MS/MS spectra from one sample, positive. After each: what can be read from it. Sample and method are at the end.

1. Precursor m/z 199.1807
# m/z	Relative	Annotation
72.0451	59	C3H6NO+ (C8H17N lost)
74.0971	1000	C4H12N+ (C7H11NO lost)
83.0860	81	C6H11+ (C5H12N2O lost)
100.0762	339	C5H10NO+ (C6H13N lost)
199.1806	256	precursor
Ion C11H23N2O+, likely [M+H]+ of C11H22N2O; structure open. Class: Organic carbonic acids and derivatives. Estimated probability 0.96. RT = 6 s.
Possible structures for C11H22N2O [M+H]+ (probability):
0.20 3-cyclohexyl-1,1-diethylurea, CCN(CC)C(=O)NC1CCCCC1
0.80 none of these

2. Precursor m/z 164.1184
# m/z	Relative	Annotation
55.0550	28	C4H7+ (C5H7N3 lost)
82.0657	220	C5H8N+ (C4H6N2 lost)
116.0529	26
123.0919	516	C7H11N2+ (C2H3N lost)
164.1184	1000	precursor
The ion is C9H14N3+. Estimated probability 1.00. RT = 7 s

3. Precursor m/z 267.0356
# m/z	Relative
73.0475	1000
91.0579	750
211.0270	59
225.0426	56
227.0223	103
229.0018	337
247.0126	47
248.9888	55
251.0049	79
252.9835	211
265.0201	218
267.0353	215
No confident match or formula. RT = 9 s

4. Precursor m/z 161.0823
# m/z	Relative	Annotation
54.0346	130	C3H4N+ (C5H5N3 lost)
66.0346	66	C4H4N+ (C4H5N3 lost)
67.0298	93	C3H3N2+ (C5H6N2 lost)
68.0502	455	C4H6N+ (C4H3N3 lost)
69.0455	113	C3H5N2+ (C5H4N2 lost)
78.0344	51	C5H4N+ (C3H5N3 lost)
79.0297	201	C4H3N2+ (C4H6N2 lost)
92.0500	107	C6H6N+ (C2H3N3 lost)
93.0453	774	C5H5N2+ (C3H4N2 lost)
95.0609	200	C5H7N2+ (C3H2N2 lost)
96.0449	298
105.0452	47	C6H5N2+ (C2H4N2 lost)
107.0608	73	C6H7N2+ (C2H2N2 lost)
108.0559	56	C5H6N3+ (C3H3N lost)
111.0557	95
119.0608	233	C7H7N2+ (CH2N2 lost)
120.0560	959	C6H6N3+ (C2H3N lost)
121.0638	276	C6H7N3+•
133.0650	183
134.0716	220	C7H8N3+ (HCN lost)
136.0506	58
161.0825	1000	precursor
The ion is C8H9N4+. Estimated probability 1.00. RT = 9 s

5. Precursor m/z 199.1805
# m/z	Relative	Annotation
72.0449	58	C3H6NO+ (C8H17N lost)
74.0970	1000	C4H12N+ (C7H11NO lost)
83.0860	71	C6H11+ (C5H12N2O lost)
100.0762	262	C5H10NO+ (C6H13N lost)
199.1808	223	precursor
Ion C11H23N2O+, likely [M+H]+ of C11H22N2O; structure open. Class: Organic carbonic acids and derivatives. Estimated probability 0.96. RT = 12 s.
Possible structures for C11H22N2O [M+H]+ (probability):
0.20 3-cyclohexyl-1,1-diethylurea, CCN(CC)C(=O)NC1CCCCC1
0.80 none of these

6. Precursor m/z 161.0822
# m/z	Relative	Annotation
54.0345	152	C3H4N+ (C5H5N3 lost)
66.0344	71	C4H4N+ (C4H5N3 lost)
67.0297	116	C3H3N2+ (C5H6N2 lost)
68.0501	447	C4H6N+ (C4H3N3 lost)
69.0453	110	C3H5N2+ (C5H4N2 lost)
78.0344	50	C5H4N+ (C3H5N3 lost)
79.0297	219	C4H3N2+ (C4H6N2 lost)
92.0500	103	C6H6N+ (C2H3N3 lost)
93.0452	854	C5H5N2+ (C3H4N2 lost)
94.0530	55
95.0609	229	C5H7N2+ (C3H2N2 lost)
96.0448	298
107.0608	77	C6H7N2+ (C2H2N2 lost)
108.0558	70	C5H6N3+ (C3H3N lost)
111.0556	91
119.0607	218	C7H7N2+ (CH2N2 lost)
120.0559	988	C6H6N3+ (C2H3N lost)
121.0636	288	C6H7N3+•
133.0648	244	C7H7N3+•
134.0713	230	C7H8N3+ (HCN lost)
136.0504	51
161.0824	1000	precursor
The ion is C8H9N4+. Estimated probability 1.00. RT = 14 s

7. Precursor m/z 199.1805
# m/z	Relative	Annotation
72.0452	69	C3H6NO+ (C8H17N lost)
74.0971	1000	C4H12N+ (C7H11NO lost)
83.0862	79	C6H11+ (C5H12N2O lost)
100.0762	306	C5H10NO+ (C6H13N lost)
199.1807	226	precursor
Ion C11H23N2O+, likely [M+H]+ of C11H22N2O; structure open. Class: Organic carbonic acids and derivatives. Estimated probability 0.96. RT = 17 s.
Possible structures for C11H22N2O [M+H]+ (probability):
0.20 3-cyclohexyl-1,1-diethylurea, CCN(CC)C(=O)NC1CCCCC1
0.80 none of these

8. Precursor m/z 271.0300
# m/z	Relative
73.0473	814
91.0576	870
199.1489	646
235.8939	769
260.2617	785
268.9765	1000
No annotation. RT = 17 s

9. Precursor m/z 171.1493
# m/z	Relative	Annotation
55.0550	108	C4H7+ (C5H12N2O lost)
72.0451	873	C3H6NO+ (C6H13N lost)
83.0861	258	C6H11+ (C3H8N2O lost)
89.0715	1000	C3H9N2O+ (C6H10 lost)
148.9774	64
171.1494	855	precursor
Ion C9H19N2O+, likely [M+H]+ of C9H18N2O; structure open. Estimated probability 0.90. RT = 26 s.
Possible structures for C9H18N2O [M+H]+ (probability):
0.14 3-Cyclohexyl-1,1-dimethylurea, CN(C)C(=O)NC1CCCCC1
0.86 none of these

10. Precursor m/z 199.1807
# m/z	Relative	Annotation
72.0450	48	C3H6NO+ (C8H17N lost)
74.0971	1000	C4H12N+ (C7H11NO lost)
83.0861	72	C6H11+ (C5H12N2O lost)
100.0762	306	C5H10NO+ (C6H13N lost)
199.1808	243	precursor
Ion C11H23N2O+, likely [M+H]+ of C11H22N2O; structure open. Class: Organic carbonic acids and derivatives. Estimated probability 0.96. RT = 28 s.
Possible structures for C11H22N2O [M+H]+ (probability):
0.20 3-cyclohexyl-1,1-diethylurea, CCN(CC)C(=O)NC1CCCCC1
0.80 none of these

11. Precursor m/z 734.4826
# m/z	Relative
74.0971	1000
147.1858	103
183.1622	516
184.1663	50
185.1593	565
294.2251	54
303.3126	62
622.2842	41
No confident match or formula. RT = 28 s

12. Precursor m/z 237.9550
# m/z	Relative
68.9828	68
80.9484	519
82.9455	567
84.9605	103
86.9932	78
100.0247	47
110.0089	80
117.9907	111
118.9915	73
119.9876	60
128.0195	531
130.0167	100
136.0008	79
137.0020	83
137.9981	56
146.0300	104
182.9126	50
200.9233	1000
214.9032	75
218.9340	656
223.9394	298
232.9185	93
No annotation. RT = 42 s

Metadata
Source given for the study: environmental samples
MS platform: Q Exactive HF
Preparation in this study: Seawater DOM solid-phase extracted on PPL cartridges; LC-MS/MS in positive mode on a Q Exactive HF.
Setting: ocean cast 43
Method: LC-MS/MS positive mode, Q Exactive HF
Material: seawater dissolved organic matter
Extract: PPL solid-phase extraction
Title: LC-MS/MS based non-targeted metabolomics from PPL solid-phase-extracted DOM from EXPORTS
